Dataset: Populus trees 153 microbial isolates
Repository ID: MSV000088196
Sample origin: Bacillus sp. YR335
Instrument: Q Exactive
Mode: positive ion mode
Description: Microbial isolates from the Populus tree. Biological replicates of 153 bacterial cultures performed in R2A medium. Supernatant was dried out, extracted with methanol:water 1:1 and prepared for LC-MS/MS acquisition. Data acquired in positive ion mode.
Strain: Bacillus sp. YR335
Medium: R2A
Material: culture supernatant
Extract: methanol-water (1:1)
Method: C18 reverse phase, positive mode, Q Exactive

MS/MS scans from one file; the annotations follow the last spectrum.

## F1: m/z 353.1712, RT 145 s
110.071, 356 / 112.076, 201 C6H10NO+ / 116.071, 235 C5H10NO2+ / 120.066, 189 / 120.081, 452 / 126.091, 309 C7H12NO+ / 129.102, 475 / 130.050, 177 C5H8NO3+ / 130.086, 226 C6H12NO2+ / 132.102, 326 C6H14NO2+ / 136.076, 229 C8H10NO+ / 137.107, 522 C8H13N2+ / 140.071, 362 C7H10NO2+ / 158.118, 195 C8H16NO2+ / 166.086, 198 C9H12NO2+ / 175.087, 357 C10H11N2O+ / 176.107, 178 C11H14NO+ / 291.134, 327 C15H19N2O4+ (loss of C2H6O2) / 307.114, 166 / 309.145, 376 C15H21N2O5+ (loss of C2H4O) / 335.161, 182 C17H23N2O5+ (loss of H2O) / 353.171, 9999 C17H25N2O6+ precursor
## F2: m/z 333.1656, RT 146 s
115.039, 965 C5H7O3+ / 116.071, 409 C5H10NO2+ / 120.081, 911 / 128.107, 342 / 129.102, 553 / 132.102, 7509 C6H14NO2+ / 140.071, 358 / 155.118, 712 C8H15N2O+ / 156.066, 1932 C7H10NO3+ / 166.050, 488 C8H8NO3+ / 173.129, 9999 C8H17N2O2+ / 174.076, 3615 C7H12NO4+ / 174.132, 1362 / 183.076, 3274 C8H11N2O3+ / 184.061, 1853 C8H10NO4+ / 200.128, 793 C10H18NO3+ / 201.123, 2023 C9H17N2O3+ / 202.071, 4516 C8H12NO5+ / 219.134, 1545 C9H19N2O4+ / 269.150, 795 C13H21N2O4+ (loss of CH2O2 + H2O) / 297.145, 926 C14H21N2O5+ (loss of 2 H2O) / 315.155, 598 C14H23N2O6+ (loss of H2O)
## F3: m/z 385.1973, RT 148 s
110.071, 2149 / 116.071, 1564 C5H10NO2+ / 120.081, 1682 / 126.091, 4841 C7H12NO+ / 128.107, 2610 C7H14NO+ / 129.102, 2180 / 143.070, 1872 C7H11O3+ / 150.128, 1203 C10H16N+ / 171.065, 4299 C8H11O4+ / 192.102, 3359 C11H14NO2+ / 207.113, 1555 C11H15N2O2+ / 210.113, 2326 C11H16NO3+ / 212.092, 2097 C10H14NO4+ / 215.139, 1565 C10H19N2O3+ / 225.160, 2267 C12H21N2O2+ / 229.155, 3322 C11H21N2O3+ / 240.123, 5825 C12H18NO4+ / 268.118, 2140 C13H18NO5+ / 279.207, 1257 C16H27N2O2+ / 296.197, 1046 / 311.160, 4357 C15H23N2O5+ (loss of C3H6O2) / 385.197, 9999 C18H29N2O7+ precursor
## F4: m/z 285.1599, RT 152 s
103.054, 167 / 105.070, 8178 C8H9+ / 106.073, 354 / 135.092, 329 / 241.170, 9999 C16H21N2+ (loss of CO2) / 242.173, 1017 / 285.160, 9745 C17H21N2O2+ precursor
## F5: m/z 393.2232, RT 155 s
114.091, 1280 C6H12NO+ / 116.071, 263 / 128.107, 9799 C7H14NO+ / 129.110, 447 / 160.097, 503 C7H14NO3+ / 164.107, 233 / 184.097, 2856 C9H14NO3+ / 196.097, 309 / 212.092, 3203 C10H14NO4+ / 213.095, 230 / 227.175, 1379 C12H23N2O2+ / 230.139, 408 C11H20NO4+ / 231.170, 2486 C11H23N2O3+ / 255.170, 443 C13H23N2O3+ / 273.181, 9999 C13H25N2O4+ / 274.184, 937 / 309.181, 3144 C16H25N2O4+ (loss of CH8O4) / 310.184, 353 / 339.191, 426 C17H27N2O5+ (loss of 3 H2O) / 357.202, 599 C17H29N2O6+ (loss of 2 H2O) / 375.155, 1706 / 376.159, 282
## F6: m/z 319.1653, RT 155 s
126.091, 9999 C7H12NO+ / 127.095, 335 / 160.112, 235 / 173.129, 125 / 176.107, 471 C11H14NO+ / 188.071, 125 / 205.097, 162 / 222.112, 1125 C12H16NO3+ (loss of C5H7NO) / 273.160, 660 C16H21N2O2+ (loss of CH2O2) / 301.155, 1120 C17H21N2O3+ (loss of H2O) / 302.158, 123 / 319.165, 2218 C17H23N2O4+ precursor
## F7: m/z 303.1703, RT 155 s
126.055, 1131 C6H8NO2+ / 132.102, 3589 C6H14NO2+ / 143.118, 1322 C7H15N2O+ / 144.066, 568 C6H10NO3+ / 154.050, 1332 C7H8NO3+ / 172.060, 1432 / 174.091, 5600 C11H12NO+ / 176.107, 546 C11H14NO+ / 186.091, 671 C12H12NO+ / 189.123, 878 C8H17N2O3+ / 200.128, 1284 C10H18NO3+ / 212.092, 580 / 239.139, 2798 C12H19N2O3+ (loss of C5H4) / 240.139, 1193 C16H18NO+ (loss of CH5NO2) / 242.154, 6269 C16H20NO+ (loss of CH3NO2) / 257.186, 1865 / 259.181, 2204 C16H23N2O+ (loss of CO2) / 285.144, 572 / 285.160, 842 C17H21N2O2+ (loss of H2O) / 286.144, 5908 C17H20NO3+ (loss of NH3) / 287.147, 519 / 303.170, 9999 C17H23N2O3+ precursor
## F8: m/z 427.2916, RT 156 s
112.087, 541 C5H10N3+ / 120.081, 428 / 140.071, 590 C7H10NO2+ / 150.091, 446 C9H12NO+ / 166.053, 606 / 181.134, 453 C10H17N2O+ / 185.165, 1055 C10H21N2O+ / 208.133, 489 C12H18NO2+ / 215.139, 9999 C10H19N2O3+ / 216.143, 507 / 227.139, 3620 C11H19N2O3+ / 227.150, 507 C10H19N4O2+ / 252.123, 501 C13H18NO4+ / 253.130, 582 C11H17N4O3+ / 269.113, 759 C12H17N2O5+ / 269.161, 519 C12H21N4O3+ / 271.140, 2162 C11H19N4O4+ / 325.176, 861 C16H25N2O5+ / 366.214, 882 / 367.198, 793 / 383.182, 435 / 384.224, 4694
## F9: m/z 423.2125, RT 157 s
116.071, 709 C5H10NO2+ / 120.066, 788 / 120.081, 5805 / 129.102, 834 / 154.086, 906 C8H12NO2+ / 198.091, 1379 C13H12NO+ / 210.113, 1781 C11H16NO3+ / 213.123, 3801 C10H17N2O3+ / 214.086, 1132 C13H12NO2+ / 230.082, 1106 C13H12NO3+ / 230.118, 1184 C14H16NO2+ / 230.139, 677 C11H20NO4+ / 264.123, 1467 C14H18NO4+ / 276.087, 1348 C14H14NO5+ / 279.171, 2224 C15H23N2O3+ / 311.175, 937 C19H23N2O2+ / 339.171, 1119 C20H23N2O3+ (loss of CH8O4) / 357.181, 9999 C20H25N2O4+ (loss of CH6O3) / 358.185, 1293 / 369.181, 1039 C21H25N2O4+ (loss of 3 H2O) / 387.192, 2651 C21H27N2O5+ (loss of 2 H2O) / 405.202, 2136 C21H29N2O6+ (loss of H2O)
## F10: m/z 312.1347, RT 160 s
116.071, 534 C5H10NO2+ / 120.081, 676 / 126.055, 796 C6H8NO2+ / 138.091, 826 C8H12NO+ / 148.087, 498 C8H10N3+ / 152.071, 669 C8H10NO2+ / 154.086, 571 C8H12NO2+ / 166.086, 648 C9H12NO2+ / 184.097, 583 C9H14NO3+ / 188.071, 1575 C11H10NO2+ / 196.121, 720 / 210.137, 498 / 212.092, 714 / 254.114, 607 / 265.155, 571 / 265.191, 552 / 266.104, 887 / 266.129, 4890 C16H16N3O+ (loss of CH2O2) / 267.133, 723 / 271.129, 520 / 284.103, 2600 C15H14N3O3+ (loss of C2H4) / 312.134, 9999 C17H18N3O3+ precursor
## F11: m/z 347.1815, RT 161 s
115.039, 805 C5H7O3+ / 120.066, 1708 / 120.081, 637 / 129.102, 626 / 132.102, 3794 C6H14NO2+ / 142.123, 744 C8H16NO+ / 152.071, 842 C8H10NO2+ / 154.086, 646 C8H12NO2+ / 170.081, 9999 C8H12NO3+ / 182.118, 1343 C10H16NO2+ / 187.108, 640 C8H15N2O3+ / 187.144, 2693 C9H19N2O2+ / 188.092, 2536 C8H14NO4+ / 198.076, 1634 C9H12NO4+ / 200.128, 5356 C10H18NO3+ / 204.138, 719 C13H18NO+ / 215.139, 2246 C10H19N2O3+ / 216.087, 3942 C9H14NO5+ / 228.123, 1575 C11H18NO4+ / 233.150, 1765 C10H21N2O4+ / 311.160, 2344 C15H23N2O5+ (loss of 2 H2O) / 329.171, 1535 C15H25N2O6+ (loss of H2O)
## F12: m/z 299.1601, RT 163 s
103.054, 168 / 105.070, 8824 C8H9+ / 106.073, 293 / 112.076, 784 C6H10NO+ / 120.081, 215 / 132.102, 374 / 139.039, 445 C7H7O3+ / 140.071, 9999 C7H10NO2+ / 141.074, 332 / 168.066, 281 / 177.102, 298 / 185.092, 692 C8H13N2O3+ / 208.076, 214 / 210.113, 607 C11H16NO3+ (loss of C3H7NO2) / 252.124, 238 / 253.155, 7426 C13H21N2O3+ (loss of CH2O2) / 254.118, 175 / 254.158, 472 / 270.133, 169 / 272.092, 269 / 281.150, 169 / 282.149, 263

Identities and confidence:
F1 (353.1712): Tentative composition C17H25N2O6+.
F2 (333.1656): Ion C14H25N2O7+, likely [M+H]+ of C14H24N2O7; structure open. Likely class: Carboxylic acids and derivatives. Estimated probability 0.99.
F3 (385.1973): Tentative composition C18H29N2O7+. Estimated probability 0.59.
F4 (285.1599): The ion is C17H21N2O2+. Estimated probability 0.92.
F5 (393.2232): Tentative composition C17H33N2O8+. Estimated probability 0.55.
F6 (319.1653): Ion C17H23N2O4+, likely [M+H]+ of C17H22N2O4; structure open. Likely class: Carboxylic acids and derivatives. Estimated probability 0.97.
F7 (303.1703): The ion is C17H23N2O3+.
F8 (427.2916): Ion C21H39N4O5+, likely [M+H]+ of C21H38N4O5; structure open.
F9 (423.2125): Ion C21H31N2O7+, likely [M+H]+ of C21H30N2O7; structure open. Estimated probability 0.91.
F10 (312.1347): Ion C17H18N3O3+, likely [M+H]+ of C17H17N3O3; structure open.
F11 (347.1815): Ion C15H27N2O7+, likely [M+H]+ of C15H26N2O7; structure open. Likely class: Carboxylic acids and derivatives.
F12 (299.1601): Ion C14H23N2O5+, likely [M+H]+ of C14H22N2O5; structure open.
